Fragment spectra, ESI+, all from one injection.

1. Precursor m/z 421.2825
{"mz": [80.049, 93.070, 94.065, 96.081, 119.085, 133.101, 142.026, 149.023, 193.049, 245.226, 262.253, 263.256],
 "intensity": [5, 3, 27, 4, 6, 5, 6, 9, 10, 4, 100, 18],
 "ion": ["C5H6N+", "", "C6H8N+", "", "C9H11+", "C10H13+", "C2H9NO4P+", "", "", "", "C18H32N+", ""]}
Annotation: C20H42N2O5P+; most likely C20H41N2O5P as [M+H]+. No structure assigned. Class: Organic phosphoric acids and derivatives. (p = 0.95). Retention time: 13.0 min.
Structure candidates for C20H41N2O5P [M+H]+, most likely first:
- CCCCCCCCCC=CCCC=CC(O)C(N)COP(=O)(O)OCCN (in silico) 16%
- not listed 84%

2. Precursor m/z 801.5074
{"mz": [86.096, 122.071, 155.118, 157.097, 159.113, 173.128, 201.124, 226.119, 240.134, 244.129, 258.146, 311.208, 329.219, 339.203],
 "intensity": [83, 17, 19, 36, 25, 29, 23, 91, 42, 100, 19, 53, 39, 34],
 "ion": ["C5H12N+", "C6H8N3+", "C8H15N2O+", "C7H13N2O2+", "C7H15N2O2+", "C8H17N2O2+", "C9H17N2O3+", "C10H16N3O3+", "C11H18N3O3+", "", "C12H16N7+", "C15H27N4O3+", "", ""]}
Annotation: C37H69N8O11+; most likely C37H68N8O11 as [M+H]+. No structure assigned. Class: Carboxylic acids and derivatives. (p = 0.94). Retention time: 10.7 min.

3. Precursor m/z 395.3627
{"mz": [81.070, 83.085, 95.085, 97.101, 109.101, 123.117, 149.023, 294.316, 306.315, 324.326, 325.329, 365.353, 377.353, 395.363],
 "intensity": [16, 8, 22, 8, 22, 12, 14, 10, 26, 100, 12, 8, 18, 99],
 "ion": ["C6H9+", "C6H11+", "C7H11+", "C7H13+", "C8H13+", "C9H15+", "", "C20H40N+", "C21H40N+ loss of C3H7NO2", "C21H42NO+ loss of C3H5NO", "", "C23H45N2O+ loss of CH2O", "C24H45N2O+ loss of H2O", "C24H47N2O2+ (precursor)"]}
Annotation: Best ion formula, uncertain: C24H47N2O2+. (p = 0.81). Retention time: 10.1 min.

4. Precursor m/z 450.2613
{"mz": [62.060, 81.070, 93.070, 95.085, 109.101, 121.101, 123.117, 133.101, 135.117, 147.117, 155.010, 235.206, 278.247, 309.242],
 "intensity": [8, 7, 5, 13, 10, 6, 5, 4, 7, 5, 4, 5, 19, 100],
 "ion": ["C2H8NO+", "C6H9+", "C7H9+", "C7H11+", "C8H13+", "C9H13+", "C9H15+", "C10H13+", "C10H15+", "C11H15+", "C3H8O5P+", "C16H27O+", "C18H32NO+", "C19H33O3+"]}
Annotation: [M+H]+ of LPE 16:2, C21H40NO7P (rule-based lipid annotation). The chain is known only by its carbons and double bonds. Retention time: 16.2 min.

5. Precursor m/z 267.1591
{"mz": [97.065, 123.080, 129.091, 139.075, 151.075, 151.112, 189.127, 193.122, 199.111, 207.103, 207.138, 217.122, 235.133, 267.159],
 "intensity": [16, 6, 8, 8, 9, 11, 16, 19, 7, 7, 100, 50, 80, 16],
 "ion": ["C6H9O+", "C8H11O+", "", "C8H11O2+", "C9H11O2+", "C10H15O+", "C13H17O+ loss of C2H6O3", "C12H17O2+ loss of C3H6O2", "", "", "C13H19O2+ loss of C2H4O2", "C14H17O2+ loss of CH6O2", "C14H19O3+ loss of CH4O", "C15H23O4+ (precursor)"]}
Annotation: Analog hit: Methyl jasmonate | CCC=CCC1C(=O)CCC1CC(=O)OC | [M+H]+ | delta +42.0106 | +C2H2O. So [M+H]+ of C15H22O4. Treat the relationship as a lead only. Retention time: 12.1 min.

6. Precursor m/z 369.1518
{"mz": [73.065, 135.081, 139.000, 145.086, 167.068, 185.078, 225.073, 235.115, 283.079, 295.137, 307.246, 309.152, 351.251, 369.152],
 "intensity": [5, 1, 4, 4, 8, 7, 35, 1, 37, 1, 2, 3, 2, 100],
 "ion": ["C4H9O+", "", "C4H4NaO4+", "C7H13O3+", "C7H12NaO3+", "C7H14NaO4+", "C9H14NaO5+", "", "C11H16NaO7+ loss of C5H10O", "", "", "", "", "C16H26NaO8+ (precursor)"]}
Annotation: C16H26NaO8+; most likely C16H26O8 as [M+Na]+. No structure assigned. (p = 1.00). Retention time: 11.8 min.

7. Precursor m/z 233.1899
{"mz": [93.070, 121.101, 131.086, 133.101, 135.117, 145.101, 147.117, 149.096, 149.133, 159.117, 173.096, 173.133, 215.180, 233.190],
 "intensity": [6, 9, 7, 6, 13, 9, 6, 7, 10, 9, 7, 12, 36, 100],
 "ion": ["C7H9+", "C9H13+", "C10H11+", "C10H13+", "C10H15+ loss of C6H10O", "C11H13+ loss of C5H12O", "C11H15+ loss of C5H10O", "C10H13O+ loss of C6H12", "C11H17+ loss of C5H8O", "C12H15+ loss of C4H10O", "", "C13H17+ loss of C3H8O", "C16H23+ loss of H2O", "C16H25O+ (precursor)"]}
Annotation: Ion formula C16H25O+; adduct and structure open. (p = 1.00). Retention time: 16.6 min.

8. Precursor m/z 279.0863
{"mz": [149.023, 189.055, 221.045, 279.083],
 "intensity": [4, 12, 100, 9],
 "ion": ["C8H5O3+", "C11H9O3+ loss of C3H6O3", "C11H9O5+ loss of C3H6O", "C14H15O6+ (precursor)"]}
Annotation: Ion formula C14H15O6+; adduct and structure open. Class: Benzene and substituted derivatives. (p = 0.99). Retention time: 12.7 min.

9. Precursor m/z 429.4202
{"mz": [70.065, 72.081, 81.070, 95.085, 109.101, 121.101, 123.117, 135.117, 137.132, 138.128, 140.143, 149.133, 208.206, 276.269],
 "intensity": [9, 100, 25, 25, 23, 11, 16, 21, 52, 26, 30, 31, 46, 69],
 "ion": ["C4H8N+", "C4H10N+", "C6H9+", "C7H11+", "C8H13+", "C9H13+", "C9H15+", "C10H15+", "C10H17+", "C9H16N+", "C9H18N+", "C11H17+", "C14H26N+", "C19H34N+"]}
Annotation: C29H53N2+; most likely C29H52N2 as [M+H]+. No structure assigned. (p = 0.90). Retention time: 12.7 min.
Structure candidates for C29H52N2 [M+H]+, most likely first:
- CC(C)=CCCC(C)=CCCC(C)=CCNCCCCNCC=C(C)CCC=C(C)C (in silico) 12%
- CC(C)=CCNCCCCN(CC=C(C)C)CC1C(C)=CCC2C(C)(C)CCCC12C 9%
- not listed 79%

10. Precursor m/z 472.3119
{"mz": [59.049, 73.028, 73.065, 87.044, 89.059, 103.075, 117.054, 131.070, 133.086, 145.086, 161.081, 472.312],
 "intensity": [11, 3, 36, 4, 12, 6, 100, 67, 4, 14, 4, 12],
 "ion": ["C3H7O+", "", "C4H9O+", "C4H7O2+", "C4H9O2+", "C5H11O2+", "C5H9O3+", "C6H11O3+", "C6H13O3+", "C7H13O3+", "", "C21H46NO10+ (precursor)"]}
Annotation: C21H46NO10+; most likely C21H42O10 as [M+NH4]+. No structure assigned. (p = 0.94). Retention time: 10.4 min.
Structure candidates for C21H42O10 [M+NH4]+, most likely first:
- COC(=O)CCOCCOCCOCCOCCOCCOCCOCCOC(C)C 25%
- CCOCCOCCOCCOCCOCCOCCOCCOCCC(=O)OCC 12%
- CCCOCCOCCOCCOCCOCCOCCOCCOCCC(=O)OC 3%
- not listed 60%

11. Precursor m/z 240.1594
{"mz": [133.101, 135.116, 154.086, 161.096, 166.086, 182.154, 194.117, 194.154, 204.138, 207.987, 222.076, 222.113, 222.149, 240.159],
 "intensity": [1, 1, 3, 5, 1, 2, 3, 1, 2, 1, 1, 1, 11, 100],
 "ion": ["C10H13+", "C10H15+", "C8H12NO2+ loss of C5H10O", "C11H13O+ loss of C2H9NO2", "C9H12NO2+ loss of C4H10O", "C11H20NO+ loss of C2H2O2", "C11H16NO2+ loss of C2H6O", "C12H20NO+ loss of CH2O2", "C13H18NO+ loss of 2 H2O", "", "", "", "C13H20NO2+ loss of H2O", "C13H22NO3+ (precursor)"]}
Annotation: Ion formula C13H22NO3+; adduct and structure open. (p = 0.99). Retention time: 1.6 min.

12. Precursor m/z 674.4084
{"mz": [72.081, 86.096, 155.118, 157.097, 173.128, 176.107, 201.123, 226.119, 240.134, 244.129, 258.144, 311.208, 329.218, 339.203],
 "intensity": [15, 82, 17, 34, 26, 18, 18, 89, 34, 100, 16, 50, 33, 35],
 "ion": ["C4H10N+", "C5H12N+", "C8H15N2O+", "C7H13N2O2+", "C8H17N2O2+", "C11H14NO+", "C9H17N2O3+", "C10H16N3O3+", "C11H18N3O3+", "C10H18N3O4+", "C11H20N3O4+", "C15H27N4O3+", "C15H29N4O4+", "C16H27N4O4+"]}
Annotation: C30H56N7O10+; most likely C30H55N7O10 as [M+H]+. No structure assigned. (p = 0.99). Retention time: 7.9 min.

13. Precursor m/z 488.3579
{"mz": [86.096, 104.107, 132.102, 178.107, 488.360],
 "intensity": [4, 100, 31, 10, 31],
 "ion": ["", "C5H14NO+", "C6H14NO2+", "C7H16NO4+", "C26H50NO7+ (precursor)"]}
Annotation: Ion formula C26H50NO7+; adduct and structure open. (p = 0.91). Retention time: 16.3 min.

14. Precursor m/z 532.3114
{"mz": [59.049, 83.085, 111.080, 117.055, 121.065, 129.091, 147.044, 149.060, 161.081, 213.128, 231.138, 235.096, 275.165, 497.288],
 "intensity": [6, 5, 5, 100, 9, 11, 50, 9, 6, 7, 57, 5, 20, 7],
 "ion": ["C3H7O+", "C6H11+", "C7H11O+", "C5H9O3+", "C8H9O+", "C7H13O2+", "C9H7O2+", "C9H9O2+", "C7H13O4+", "C15H17O+", "C15H19O2+", "C13H15O4+", "C17H23O3+", ""]}
Annotation: C26H46NO10+; most likely C26H42O10 as [M+NH4]+. No structure assigned. (p = 0.93). Retention time: 14.6 min.

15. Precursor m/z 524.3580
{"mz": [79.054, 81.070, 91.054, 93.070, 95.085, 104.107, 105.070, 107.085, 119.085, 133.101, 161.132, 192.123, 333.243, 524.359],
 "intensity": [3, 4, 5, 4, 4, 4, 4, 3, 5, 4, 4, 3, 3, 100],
 "ion": ["C6H7+", "C6H9+", "C7H7+", "C7H9+", "C7H11+", "C5H14NO+", "C8H9+", "C8H11+", "C9H11+", "C10H13+", "C12H17+", "C8H18NO4+", "C21H33O3+", "C29H50NO7+ (precursor)"]}
Annotation: Ion formula C29H50NO7+; adduct and structure open. (p = 0.99). Retention time: 15.8 min.

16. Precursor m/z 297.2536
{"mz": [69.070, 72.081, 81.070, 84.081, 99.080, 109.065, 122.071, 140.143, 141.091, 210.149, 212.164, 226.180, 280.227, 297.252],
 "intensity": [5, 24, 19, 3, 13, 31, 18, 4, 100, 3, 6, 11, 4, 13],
 "ion": ["C5H9+", "C4H10N+", "C6H9+", "", "C6H11O+", "C7H9O+", "", "C9H18N+", "C8H13O2+", "", "C12H22NO2+ loss of C5H11N", "C13H24NO2+ loss of C4H9N", "C17H30NO2+ loss of NH3", "C17H33N2O2+ (precursor)"]}
Annotation: Ion formula C17H33N2O2+; adduct and structure open. (p = 0.97). Retention time: 4.1 min.

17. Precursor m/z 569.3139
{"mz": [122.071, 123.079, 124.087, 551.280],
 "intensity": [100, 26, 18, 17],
 "ion": ["", "C8H11O+", "", ""]}
Annotation: [M+Na]+ of C24H50O13: dodecaethylene glycol, OCCOCCOCCOCCOCCOCCOCCOCCOCCOCCOCCOCCO. Class: Organooxygen compounds. Another ion of the same compound would help confirm this. (p = 0.90). Retention time: 6.9 min.

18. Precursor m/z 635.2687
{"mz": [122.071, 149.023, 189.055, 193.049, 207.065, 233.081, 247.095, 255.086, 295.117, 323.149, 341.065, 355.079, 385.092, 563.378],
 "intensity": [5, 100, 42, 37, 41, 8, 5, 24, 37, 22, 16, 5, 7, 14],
 "ion": ["", "C8H5O3+", "C11H9O3+", "C10H9O4+", "C11H11O4+", "C13H13O4+", "C14H15O4+", "C12H15O6+", "C15H19O6+", "C17H23O6+", "C18H13O7+", "", "C20H17O8+", ""]}
Annotation: C32H43O13+; most likely C32H42O13 as [M+H]+. No structure assigned. Another ion of the same compound would help confirm this. (p = 0.91). Retention time: 15.4 min.

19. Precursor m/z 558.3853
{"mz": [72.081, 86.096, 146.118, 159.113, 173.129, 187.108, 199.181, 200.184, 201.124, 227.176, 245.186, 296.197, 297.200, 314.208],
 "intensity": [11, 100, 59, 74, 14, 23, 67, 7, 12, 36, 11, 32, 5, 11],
 "ion": ["C4H10N+", "C5H12N+", "C7H16NO2+", "C7H15N2O2+", "C8H17N2O2+", "C8H15N2O3+", "C11H23N2O+", "", "C9H17N2O3+", "C12H23N2O2+", "C12H25N2O3+", "C15H26N3O3+", "", "C15H28N3O4+"]}
Annotation: C27H52N5O7+; most likely C27H51N5O7 as [M+H]+. No structure assigned. (p = 0.99). Retention time: 10.4 min.

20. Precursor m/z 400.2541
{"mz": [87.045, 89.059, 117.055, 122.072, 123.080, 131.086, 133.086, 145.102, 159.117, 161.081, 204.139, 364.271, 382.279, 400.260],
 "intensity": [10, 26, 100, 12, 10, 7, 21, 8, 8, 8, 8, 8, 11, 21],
 "ion": ["C4H7O2+", "C4H9O2+", "C5H9O3+", "C8H10O+•", "C8H11O+", "C10H11+", "C6H13O3+", "C11H13+", "C12H15+", "C7H13O4+", "C13H18NO+", "", "", ""]}
Annotation: C17H38NO9+; most likely C17H34O9 as [M+NH4]+. No structure assigned. Class: Carboxylic acids and derivatives. (p = 0.93). Retention time: 4.9 min.
Structure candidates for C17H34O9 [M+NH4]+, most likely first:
- CCOCCOCCOCCOCCOCCOCCOCC(=O)OC 39%
- CCOC(=O)CCOCCOCCOCCOCCOCCOCCO 3%
- not listed 58%

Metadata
Source given for the study: environmental samples
MS platform: Q Exactive
Preparation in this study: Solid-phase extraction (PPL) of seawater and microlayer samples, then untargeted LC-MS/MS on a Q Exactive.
Sample metadata: setting: seaspray mesocosm; material: total organic matter; extract: solid-phase extraction (PPL)
Dataset: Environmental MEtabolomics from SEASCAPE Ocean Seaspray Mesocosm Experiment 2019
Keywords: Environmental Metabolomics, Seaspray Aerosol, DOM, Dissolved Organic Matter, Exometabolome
